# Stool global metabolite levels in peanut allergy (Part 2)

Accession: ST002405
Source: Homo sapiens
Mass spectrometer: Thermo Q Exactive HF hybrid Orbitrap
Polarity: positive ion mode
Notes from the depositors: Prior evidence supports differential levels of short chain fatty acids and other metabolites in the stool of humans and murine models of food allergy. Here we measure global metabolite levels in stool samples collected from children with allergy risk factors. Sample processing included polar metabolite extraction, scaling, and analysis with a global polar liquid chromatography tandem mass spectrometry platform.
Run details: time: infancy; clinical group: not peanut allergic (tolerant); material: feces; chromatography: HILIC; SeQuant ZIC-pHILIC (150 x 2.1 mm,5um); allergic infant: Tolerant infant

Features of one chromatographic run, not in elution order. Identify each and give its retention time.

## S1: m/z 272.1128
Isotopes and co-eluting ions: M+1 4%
121.065 / 103 (C8H9O+); 135.080 / 92 (C9H11O+); 149.060 / 71 (C9H9O2+); 163.075 / 162 (C10H11O2+); 177.055 / 125 (C10H9O3+ (C2H9NO3 lost)); 191.070 / 276 (C11H11O3+ (CH7NO3 lost)); 209.081 / 999 (C11H13O4+ (CH5NO2 lost)); 219.065 / 556 (C12H11O4+ (2 H2O + NH3 lost)); 237.076 / 702 (C12H13O5+ (H2O + NH3 lost)); 272.112 / 89 (C12H18NO6+ (precursor))
Assignment: The ion is C12H18NO6+. Retention time: 10.2 min.

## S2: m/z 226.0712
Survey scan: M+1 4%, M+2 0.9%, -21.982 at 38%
87.045 / 231 (C4H7O2+); 92.050 / 15; 112.040 / 281 (C5H6NO2+); 119.061 / 15; 134.072 / 58; 140.034 / 999 (C6H6NO3+ (C4H6O2 lost)); 147.055 / 13; 164.082 / 112; 180.078 / 128; 182.092 / 85
Assignment: C10H12NO5+; most likely C10H11NO5 as [M+H]+. No structure assigned. Class: Pyridines and derivatives. Retention time: 11.0 min.
Structure candidates for C10H11NO5 [M+H]+, most likely first: 14% O=C(O)CCCOC(=O)c1cccnc1O (in silico); 86% something else

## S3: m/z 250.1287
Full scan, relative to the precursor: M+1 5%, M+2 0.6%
56.050 / 11 (C3H6N+); 67.055 / 26 (C5H7+); 92.071 / 41 (C3H10NO2+); 95.050 / 20 (C6H7O+); 97.029 / 24 (C5H5O2+); 188.092 / 38 (C8H14NO4+ (C2H6O2 lost)); 206.102 / 36 (C8H16NO5+ (C2H4O lost)); 214.107 / 43 (C10H16NO4+ (2 H2O lost)); 232.118 / 90 (C10H18NO5+ (H2O lost)); 250.129 / 999 (C10H20NO6+ (precursor))
Assignment: The ion is C10H20NO6+. Retention time: 10.4 min.
Structure candidates, most likely first: 30% voglibose, OCC(CO)NC1CC(O)(CO)C(O)C(O)C1O as [M+H-H2O]+; 8% OCC1=CC(NC(CO)CO)C(O)C(O)C1O as [M+H]+; 62% something else

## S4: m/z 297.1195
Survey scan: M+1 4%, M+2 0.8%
93.045 / 17; 95.061 / 15; 107.061 / 70 (C6H7N2+); 134.071 / 661 (C7H8N3+); 136.087 / 11; 180.077 / 999 (C8H10N3O2+); 224.104 / 22; 251.114 / 17; 253.129 / 12; 297.119 / 745 (C12H17N4O5+ (precursor))
Assignment: C12H17N4O5+; most likely C12H16N4O5 as [M+H]+. No structure assigned. Class: Carboxylic acids and derivatives. Retention time: 10.2 min.

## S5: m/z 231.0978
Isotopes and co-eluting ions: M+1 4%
56.050 / 225 (C3H6N+); 70.066 / 373 (C4H8N+); 82.066 / 233 (C5H8N+); 84.045 / 169 (C4H6NO+); 102.055 / 999 (C4H8NO2+); 110.060 / 338; 116.071 / 355 (C5H10NO2+); 185.092 / 359 (C8H13N2O3+ (CH2O2 lost)); 213.087 / 442 (C9H13N2O4+ (H2O lost)); 231.098 / 762 (C9H15N2O5+ (precursor))
Assignment: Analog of gamma-Glutamylhydroxyproline (NC(CCC(=O)N1CC(O)CC1C(=O)O)C(=O)O); mass difference -30.0106, -CH2O. Formula C9H14N2O5, [M+H]+. The link is tentative. Retention time: 11.0 min.

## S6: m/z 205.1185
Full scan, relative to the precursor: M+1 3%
55.055 / 140 (C4H7+); 56.050 / 92 (C3H6N+); 74.024 / 87 (C2H4NO2+); 82.066 / 377 (C5H8N+); 84.081 / 117 (C5H10N+); 128.070 / 312 (C6H10NO2+ (C2H7NO2 lost)); 141.102 / 705 (C7H13N2O+ (CH2O2 + H2O lost)); 142.086 / 223 (C7H12NO2+ (CH5NO2 lost)); 170.081 / 229 (C8H12NO3+ (H2O + NH3 lost)); 187.108 / 999 (C8H15N2O3+ (H2O lost))
Assignment: C8H17N2O4+; most likely C8H16N2O4 as [M+H]+. No structure assigned. Retention time: 10.6 min.
Structure candidates for C8H16N2O4 [M+H]+, most likely first: 33% N6-Acetyl-5S-hydroxy-lysine, CC(=O)NCC(O)CCC(N)C(=O)O; 67% something else

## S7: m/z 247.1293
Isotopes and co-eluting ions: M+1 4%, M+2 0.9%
55.055 / 152 (C4H7+); 72.082 / 999 (C4H10N+); 84.045 / 358 (C4H6NO+); 84.082 / 130 (C5H10N+); 118.087 / 183 (C5H12NO2+); 148.061 / 256 (C5H10NO4+ (C5H9NO lost)); 183.113 / 541 (C9H15N2O2+ (CH2O2 + H2O lost)); 201.124 / 77 (C9H17N2O3+ (CH2O2 lost)); 229.119 / 553 (C10H17N2O4+ (H2O lost)); 247.133 / 142
Assignment: The ion is C10H19N2O5+. Class: Carboxylic acids and derivatives. Retention time: 10.3 min.

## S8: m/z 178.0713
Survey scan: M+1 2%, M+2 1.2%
58.066 / 197 (C3H8N+); 86.044 / 19; 86.061 / 131 (C4H8NO+ (C2H4O4 lost)); 88.040 / 97 (C3H6NO2+ (C3H6O3 lost)); 114.056 / 63 (C5H8NO2+ (CH2O2 + H2O lost)); 118.051 / 47 (C4H8NO3+ (C2H4O2 lost)); 132.066 / 999 (C5H10NO3+ (CH2O2 lost)); 143.070 / 16; 160.061 / 60 (C6H10NO4+ (H2O lost)); 178.071 / 189 (C6H12NO5+ (precursor))
Assignment: C6H12NO5+; most likely C6H11NO5 as [M+H]+. No structure assigned. Class: Carboxylic acids and derivatives. Retention time: 10.4 min.
Structure candidates for C6H11NO5 [M+H]+, most likely first: 35% 2-(carboxymethylamino)-3-hydroxybutanoic acid, CC(O)C(NCC(=O)O)C(=O)O; 6% CNC(CC(O)C(=O)O)C(=O)O (in silico); 59% something else

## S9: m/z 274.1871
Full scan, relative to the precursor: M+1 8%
60.056 / 62; 70.066 / 439 (C4H8N+); 72.082 / 31 (C4H10N+); 84.081 / 10; 112.087 / 23 (C5H10N3+); 157.108 / 18 (C6H13N4O+); 175.119 / 154 (C6H15N4O2+ (C5H9NO lost)); 215.139 / 50 (C10H19N2O3+ (CH5N3 lost)); 257.161 / 103 (C11H21N4O3+ (NH3 lost)); 274.187 / 999 (C11H24N5O3+ (precursor))
Assignment: C11H24N5O3+; most likely C11H23N5O3 as [M+H]+. No structure assigned. Retention time: 10.7 min.
Structure candidates for C11H23N5O3 [M+H]+, most likely first: 20% Arg-Val, CC(C)C(NC(=O)C(N)CCCNC(=N)N)C(=O)O; 80% something else

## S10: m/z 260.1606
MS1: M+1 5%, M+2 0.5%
74.968 / 18; 77.942 / 20; 84.081 / 697 (C5H10N+); 86.061 / 78 (C4H8NO+); 114.055 / 79; 129.102 / 317 (C6H13N2O+); 130.086 / 335 (C6H12NO2+); 147.113 / 564 (C6H15N2O2+); 242.149 / 41; 260.160 / 999 (C11H22N3O4+ (precursor))
Assignment: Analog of Alpha-Aspartyl-lysine (NCCCCC(NC(=O)C(N)CC(=O)O)C(=O)O); mass difference -1.9793, +CH2 -O. Ion C11H22N3O4+, neutral C11H21N3O4. The scaffold is a hypothesis. Retention time: 10.5 min.

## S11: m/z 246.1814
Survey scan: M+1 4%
56.050 / 55 (C3H6N+); 72.082 / 27; 84.081 / 999 (C5H10N+); 101.108 / 33; 114.067 / 11; 129.103 / 207 (C6H13N2O+); 130.086 / 11; 147.113 / 127 (C6H15N2O2+ (C5H9NO lost)); 229.155 / 179 (C11H21N2O3+ (NH3 lost)); 246.181 / 555 (C11H24N3O3+ (precursor))
Assignment: C11H24N3O3+; most likely C11H23N3O3 as [M+H]+. No structure assigned. Class: Carboxylic acids and derivatives. Retention time: 10.7 min.
Structure candidates for C11H23N3O3 [M+H]+, most likely first: 30% Lysylvaline, CC(C)C(NC(=O)C(N)CCCCN)C(=O)O; 5% Valyllysine, CC(C)C(N)C(=O)NC(CCCCN)C(=O)O; 65% something else

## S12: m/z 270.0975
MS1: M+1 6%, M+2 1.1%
57.071 / 30; 67.055 / 68 (C5H7+); 70.066 / 42 (C4H8N+); 85.065 / 171 (C5H9O+); 112.040 / 414 (C5H6NO2+); 125.071 / 16; 140.034 / 999 (C6H6NO3+); 189.076 / 15; 195.113 / 88; 270.097 / 876 (C12H16NO6+ (precursor))
Assignment: Tentative composition C12H16NO6+. Retention time: 10.7 min.
